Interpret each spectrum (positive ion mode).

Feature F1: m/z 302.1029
> 50 %: 256.0973 [C15H14NO3+ (loss of CH2O2)], 302.1031 [C16H16NO5+ precursor]. 10–50 %: 85.0286 [C4H5O2+], 256.1166, 284.0922 [C16H14NO4+ (loss of H2O)]. ≤ 10 %: 214.0864 [C13H12NO2+ (loss of C3H4O3)], 228.1024 [C14H14NO2+ (loss of C2H2O3)], 242.0817 [C14H12NO3+ (loss of C2H4O2)], 243.1588, 255.1135, 257.1007, 284.1114.
ID: Ion formula C16H16NO5+; adduct and structure open.

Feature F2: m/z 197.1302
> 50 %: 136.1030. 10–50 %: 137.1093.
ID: Unassigned.

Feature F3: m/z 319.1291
> 50 %: 283.1080 [C16H15N2O3+ (loss of 2 H2O)]. 10–50 %: 241.0974 [C14H13N2O2+ (loss of C2H6O3)], 256.0971 [C15H14NO3+ (loss of CH5NO2)], 301.1187 [C16H17N2O4+ (loss of H2O)], 302.1027 [C16H16NO5+ (loss of NH3)]. ≤ 10 %: 164.0706, 226.0742, 229.0974 [C13H13N2O2+ (loss of C3H6O3)], 255.1134 [C15H15N2O2+ (loss of CH2O2 + H2O)], 284.0919 [C16H14NO4+ (loss of H2O + NH3)].
ID: C16H19N2O5+; most likely C16H18N2O5 as [M+H]+. No structure assigned.
Possible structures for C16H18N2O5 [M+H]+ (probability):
  C=CC1=C(C)C(=O)NC1(O)C=C1NC(=O)C(CCC(=O)O)=C1C, p=0.19
  C=CC1=C(C)C(=O)NC1=CC1(O)NC(=O)C(CCC(=O)O)=C1C, p=0.08
  C=CC1=C(C)C(O)(C=C2NC(=O)C(CCC(=O)O)=C2C)NC1=O, p=0.06
  none of these, p=0.67
